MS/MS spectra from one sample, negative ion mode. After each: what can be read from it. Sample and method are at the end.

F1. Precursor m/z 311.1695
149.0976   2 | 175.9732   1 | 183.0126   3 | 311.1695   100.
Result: Likely formula C17H28O3S ([M-H]-, ion C17H27O3S-). Confidence 0.90.
Assigned peaks: 311.1695 = C17H27O3S- (precursor) | 183.0126 = C8H7O3S- | 149.0976 = C10H13O-
Chance of each structure for C17H28O3S [M-H]-: 4-undecylbenzenesulfonic acid, CCCCCCCCCCCc1ccc(S(=O)(=O)O)cc1: 0.07 | 1-(4-tert-butylphenoxy)-3-butylsulfinylpropan-2-ol, CCCCS(=O)CC(O)COc1ccc(C(C)(C)C)cc1: 0.05 | C11-LAS, CCCCCCC(CCCC)c1ccc(S(=O)(=O)O)cc1: 0.03 | not listed: 0.85

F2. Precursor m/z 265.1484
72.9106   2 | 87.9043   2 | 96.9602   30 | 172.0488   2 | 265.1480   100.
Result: Likely formula C12H26O4S ([M-H]-, ion C12H25O4S-). Confidence 0.92.
Assigned peaks: 265.1480 = C12H25O4S- (precursor) | 96.9602 = HO4S-
Chance of each structure for C12H26O4S [M-H]-: Dodecyl sulfate, CCCCCCCCCCCCOS(=O)(=O)O: 0.30 | dodecan-5-yl hydrogen sulfate, CCCCCCCC(CCCC)OS(=O)(=O)O: 0.04 | dodecan-4-yl hydrogen sulfate, CCCCCCCCC(CCC)OS(=O)(=O)O: 0.03 | not listed: 0.63

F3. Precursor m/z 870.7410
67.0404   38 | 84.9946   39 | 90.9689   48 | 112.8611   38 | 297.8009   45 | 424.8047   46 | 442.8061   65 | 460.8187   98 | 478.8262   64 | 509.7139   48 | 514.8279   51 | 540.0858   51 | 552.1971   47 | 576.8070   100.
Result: Unknown.

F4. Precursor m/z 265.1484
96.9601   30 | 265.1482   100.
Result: Likely formula C12H26O4S ([M-H]-, ion C12H25O4S-). Confidence 0.92.
Assigned peaks: 265.1482 = C12H25O4S- (precursor) | 96.9601 = HO4S-
Chance of each structure for C12H26O4S [M-H]-: Dodecyl sulfate, CCCCCCCCCCCCOS(=O)(=O)O: 0.30 | dodecan-5-yl hydrogen sulfate, CCCCCCCC(CCCC)OS(=O)(=O)O: 0.04 | dodecan-4-yl hydrogen sulfate, CCCCCCCCC(CCC)OS(=O)(=O)O: 0.04 | dodecan-6-yl hydrogen sulfate, CCCCCCC(CCCCC)OS(=O)(=O)O: 0.03 | 2-methylundecyl hydrogen sulfate, CCCCCCCCCC(C)COS(=O)(=O)O: 0.03 | not listed: 0.56

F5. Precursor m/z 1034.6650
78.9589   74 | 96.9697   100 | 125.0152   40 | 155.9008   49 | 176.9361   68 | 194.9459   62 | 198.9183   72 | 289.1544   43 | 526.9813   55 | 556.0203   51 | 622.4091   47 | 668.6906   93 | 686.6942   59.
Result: Not annotated.

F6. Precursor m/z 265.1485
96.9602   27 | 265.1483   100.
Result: Likely formula C12H26O4S ([M-H]-, ion C12H25O4S-). Confidence 0.92.
Assigned peaks: 265.1483 = C12H25O4S- (precursor) | 96.9602 = HO4S-
Chance of each structure for C12H26O4S [M-H]-: Dodecyl sulfate, CCCCCCCCCCCCOS(=O)(=O)O: 0.30 | dodecan-5-yl hydrogen sulfate, CCCCCCCC(CCCC)OS(=O)(=O)O: 0.05 | dodecan-4-yl hydrogen sulfate, CCCCCCCCC(CCC)OS(=O)(=O)O: 0.04 | 2-butyloctyl hydrogen sulfate, CCCCCCC(CCCC)COS(=O)(=O)O: 0.03 | dodecan-6-yl hydrogen sulfate, CCCCCCC(CCCCC)OS(=O)(=O)O: 0.03 | not listed: 0.55

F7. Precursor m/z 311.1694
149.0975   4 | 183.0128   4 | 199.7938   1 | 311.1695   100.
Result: Likely formula C17H28O3S ([M-H]-, ion C17H27O3S-). Confidence 0.91.
Assigned peaks: 311.1695 = C17H27O3S- (precursor) | 183.0128 = C8H7O3S- | 149.0975 = C10H13O-
Chance of each structure for C17H28O3S [M-H]-: 1-(4-tert-butylphenoxy)-3-butylsulfinylpropan-2-ol, CCCCS(=O)CC(O)COc1ccc(C(C)(C)C)cc1: 0.06 | 4-undecylbenzenesulfonic acid, CCCCCCCCCCCc1ccc(S(=O)(=O)O)cc1: 0.05 | not listed: 0.89

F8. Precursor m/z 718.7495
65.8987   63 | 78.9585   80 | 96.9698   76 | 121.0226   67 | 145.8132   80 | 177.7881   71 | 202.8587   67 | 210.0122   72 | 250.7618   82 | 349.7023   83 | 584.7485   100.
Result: No annotation.

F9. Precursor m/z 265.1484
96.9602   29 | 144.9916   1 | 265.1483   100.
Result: Likely formula C12H26O4S ([M-H]-, ion C12H25O4S-). Confidence 0.92.
Assigned peaks: 265.1483 = C12H25O4S- (precursor) | 96.9602 = HO4S-
Chance of each structure for C12H26O4S [M-H]-: Dodecyl sulfate, CCCCCCCCCCCCOS(=O)(=O)O: 0.30 | dodecan-5-yl hydrogen sulfate, CCCCCCCC(CCCC)OS(=O)(=O)O: 0.04 | not listed: 0.66

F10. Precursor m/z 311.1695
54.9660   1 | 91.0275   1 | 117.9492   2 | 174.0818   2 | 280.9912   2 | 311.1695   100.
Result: No annotation.

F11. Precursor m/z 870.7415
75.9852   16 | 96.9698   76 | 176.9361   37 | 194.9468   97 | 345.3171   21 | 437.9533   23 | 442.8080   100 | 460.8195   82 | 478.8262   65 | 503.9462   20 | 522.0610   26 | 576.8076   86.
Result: Unassigned.

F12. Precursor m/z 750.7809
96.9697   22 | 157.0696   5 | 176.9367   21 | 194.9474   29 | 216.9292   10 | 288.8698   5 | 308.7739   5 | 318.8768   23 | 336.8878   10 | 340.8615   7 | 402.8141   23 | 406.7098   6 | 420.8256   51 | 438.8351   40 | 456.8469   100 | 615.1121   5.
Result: No annotation.

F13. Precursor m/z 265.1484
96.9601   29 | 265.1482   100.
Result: Likely formula C12H26O4S ([M-H]-, ion C12H25O4S-). Confidence 0.92.
Assigned peaks: 265.1482 = C12H25O4S- (precursor) | 96.9601 = HO4S-
Chance of each structure for C12H26O4S [M-H]-: Dodecyl sulfate, CCCCCCCCCCCCOS(=O)(=O)O: 0.30 | dodecan-5-yl hydrogen sulfate, CCCCCCCC(CCCC)OS(=O)(=O)O: 0.04 | dodecan-4-yl hydrogen sulfate, CCCCCCCCC(CCC)OS(=O)(=O)O: 0.03 | dodecan-6-yl hydrogen sulfate, CCCCCCC(CCCCC)OS(=O)(=O)O: 0.03 | not listed: 0.60

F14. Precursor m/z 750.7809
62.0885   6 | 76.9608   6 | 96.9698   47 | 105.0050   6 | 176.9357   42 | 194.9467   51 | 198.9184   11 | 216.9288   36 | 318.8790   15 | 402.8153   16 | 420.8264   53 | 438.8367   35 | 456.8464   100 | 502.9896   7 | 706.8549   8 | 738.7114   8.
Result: Unassigned.

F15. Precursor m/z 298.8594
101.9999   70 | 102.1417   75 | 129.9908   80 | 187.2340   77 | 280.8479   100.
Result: No confident match or formula.

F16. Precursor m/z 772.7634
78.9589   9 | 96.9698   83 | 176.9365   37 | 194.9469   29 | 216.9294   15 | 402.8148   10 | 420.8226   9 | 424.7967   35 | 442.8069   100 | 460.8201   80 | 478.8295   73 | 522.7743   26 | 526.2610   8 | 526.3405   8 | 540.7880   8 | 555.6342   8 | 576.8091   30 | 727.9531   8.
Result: Unknown.

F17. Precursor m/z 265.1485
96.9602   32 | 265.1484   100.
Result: Likely formula C12H26O4S ([M-H]-, ion C12H25O4S-). Confidence 0.93.
Assigned peaks: 265.1484 = C12H25O4S- (precursor) | 96.9602 = HO4S-
Chance of each structure for C12H26O4S [M-H]-: Dodecyl sulfate, CCCCCCCCCCCCOS(=O)(=O)O: 0.30 | dodecan-5-yl hydrogen sulfate, CCCCCCCC(CCCC)OS(=O)(=O)O: 0.03 | not listed: 0.67

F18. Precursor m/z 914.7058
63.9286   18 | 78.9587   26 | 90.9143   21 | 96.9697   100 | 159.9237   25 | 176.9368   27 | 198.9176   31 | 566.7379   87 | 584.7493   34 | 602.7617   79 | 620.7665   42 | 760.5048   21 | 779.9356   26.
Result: No annotation.

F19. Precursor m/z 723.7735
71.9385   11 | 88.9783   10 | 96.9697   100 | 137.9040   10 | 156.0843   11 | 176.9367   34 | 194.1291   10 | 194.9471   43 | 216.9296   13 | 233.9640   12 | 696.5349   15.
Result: Unknown.

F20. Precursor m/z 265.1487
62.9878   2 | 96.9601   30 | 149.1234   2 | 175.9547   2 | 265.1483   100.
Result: Likely formula C12H26O4S ([M-H]-, ion C12H25O4S-). Likely class: Organic sulfuric acids and derivatives. Confidence 0.92.
Assigned peaks: 265.1483 = C12H25O4S- (precursor) | 96.9601 = HO4S-
Chance of each structure for C12H26O4S [M-H]-: Dodecyl sulfate, CCCCCCCCCCCCOS(=O)(=O)O: 0.30 | dodecan-5-yl hydrogen sulfate, CCCCCCCC(CCCC)OS(=O)(=O)O: 0.05 | dodecan-4-yl hydrogen sulfate, CCCCCCCCC(CCC)OS(=O)(=O)O: 0.05 | dodecan-6-yl hydrogen sulfate, CCCCCCC(CCCCC)OS(=O)(=O)O: 0.03 | not listed: 0.57

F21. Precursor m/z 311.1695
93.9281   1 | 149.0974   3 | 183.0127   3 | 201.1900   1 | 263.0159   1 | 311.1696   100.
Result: Likely formula C17H28O3S ([M-H]-, ion C17H27O3S-). Confidence 0.90.
Assigned peaks: 311.1696 = C17H27O3S- (precursor) | 183.0127 = C8H7O3S- | 149.0974 = C10H13O-
Chance of each structure for C17H28O3S [M-H]-: 4-undecylbenzenesulfonic acid, CCCCCCCCCCCc1ccc(S(=O)(=O)O)cc1: 0.08 | 1-(4-tert-butylphenoxy)-3-butylsulfinylpropan-2-ol, CCCCS(=O)CC(O)COc1ccc(C(C)(C)C)cc1: 0.05 | 4-undecan-3-ylbenzenesulfonic acid, CCCCCCCCC(CC)c1ccc(S(=O)(=O)O)cc1: 0.04 | C11-LAS, CCCCCCC(CCCC)c1ccc(S(=O)(=O)O)cc1: 0.04 | not listed: 0.79

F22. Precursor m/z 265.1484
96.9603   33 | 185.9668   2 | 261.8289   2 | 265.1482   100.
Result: Likely formula C12H26O4S ([M-H]-, ion C12H25O4S-). Confidence 0.92.
Assigned peaks: 265.1482 = C12H25O4S- (precursor) | 96.9603 = HO4S-
Chance of each structure for C12H26O4S [M-H]-: Dodecyl sulfate, CCCCCCCCCCCCOS(=O)(=O)O: 0.30 | dodecan-5-yl hydrogen sulfate, CCCCCCCC(CCCC)OS(=O)(=O)O: 0.04 | dodecan-4-yl hydrogen sulfate, CCCCCCCCC(CCC)OS(=O)(=O)O: 0.03 | not listed: 0.63

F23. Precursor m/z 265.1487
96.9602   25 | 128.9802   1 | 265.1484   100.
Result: Likely formula C12H26O4S ([M-H]-, ion C12H25O4S-). Likely class: Organic sulfuric acids and derivatives. Confidence 0.92.
Assigned peaks: 265.1484 = C12H25O4S- (precursor) | 96.9602 = HO4S-
Chance of each structure for C12H26O4S [M-H]-: Dodecyl sulfate, CCCCCCCCCCCCOS(=O)(=O)O: 0.30 | dodecan-5-yl hydrogen sulfate, CCCCCCCC(CCCC)OS(=O)(=O)O: 0.04 | dodecan-4-yl hydrogen sulfate, CCCCCCCCC(CCC)OS(=O)(=O)O: 0.04 | dodecan-6-yl hydrogen sulfate, CCCCCCC(CCCCC)OS(=O)(=O)O: 0.03 | not listed: 0.59

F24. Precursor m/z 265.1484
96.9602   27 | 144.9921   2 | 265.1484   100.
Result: Likely formula C12H26O4S ([M-H]-, ion C12H25O4S-). Confidence 0.92.
Assigned peaks: 265.1484 = C12H25O4S- (precursor) | 96.9602 = HO4S-
Chance of each structure for C12H26O4S [M-H]-: Dodecyl sulfate, CCCCCCCCCCCCOS(=O)(=O)O: 0.30 | dodecan-5-yl hydrogen sulfate, CCCCCCCC(CCCC)OS(=O)(=O)O: 0.04 | dodecan-4-yl hydrogen sulfate, CCCCCCCCC(CCC)OS(=O)(=O)O: 0.03 | not listed: 0.63

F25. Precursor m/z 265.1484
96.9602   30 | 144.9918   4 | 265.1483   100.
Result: Likely formula C12H26O4S ([M-H]-, ion C12H25O4S-). Confidence 0.92.
Assigned peaks: 265.1483 = C12H25O4S- (precursor) | 96.9602 = HO4S-
Chance of each structure for C12H26O4S [M-H]-: Dodecyl sulfate, CCCCCCCCCCCCOS(=O)(=O)O: 0.30 | dodecan-5-yl hydrogen sulfate, CCCCCCCC(CCCC)OS(=O)(=O)O: 0.04 | dodecan-4-yl hydrogen sulfate, CCCCCCCCC(CCC)OS(=O)(=O)O: 0.03 | not listed: 0.63

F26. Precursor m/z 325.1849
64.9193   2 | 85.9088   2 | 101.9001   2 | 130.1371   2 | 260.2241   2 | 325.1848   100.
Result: No confident match or formula.

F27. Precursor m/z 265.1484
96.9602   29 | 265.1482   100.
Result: Likely formula C12H26O4S ([M-H]-, ion C12H25O4S-). Confidence 0.96.
Assigned peaks: 265.1482 = C12H25O4S- (precursor) | 96.9602 = HO4S-
Chance of each structure for C12H26O4S [M-H]-: Dodecyl sulfate, CCCCCCCCCCCCOS(=O)(=O)O: 0.30 | dodecan-5-yl hydrogen sulfate, CCCCCCCC(CCCC)OS(=O)(=O)O: 0.03 | not listed: 0.67

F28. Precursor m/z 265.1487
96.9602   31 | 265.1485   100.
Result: Likely formula C12H26O4S ([M-H]-, ion C12H25O4S-). Likely class: Organic sulfuric acids and derivatives. Confidence 0.92.
Assigned peaks: 265.1485 = C12H25O4S- (precursor) | 96.9602 = HO4S-
Chance of each structure for C12H26O4S [M-H]-: Dodecyl sulfate, CCCCCCCCCCCCOS(=O)(=O)O: 0.30 | dodecan-5-yl hydrogen sulfate, CCCCCCCC(CCCC)OS(=O)(=O)O: 0.04 | dodecan-4-yl hydrogen sulfate, CCCCCCCCC(CCC)OS(=O)(=O)O: 0.03 | dodecan-6-yl hydrogen sulfate, CCCCCCC(CCCCC)OS(=O)(=O)O: 0.03 | not listed: 0.60

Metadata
Organism: Homo sapiens
Acquired on: Thermo Q Exactive Orbitrap
This injection: extract: butanol-methanol (1:1); strain: LNCaP AI; material: LNCaP AI cells; method: negative polarity, reversed-phase C18; chromatography: Reversed phase; Acquity CSH C18 (100 x 2.1mm, 1.7um)
Project: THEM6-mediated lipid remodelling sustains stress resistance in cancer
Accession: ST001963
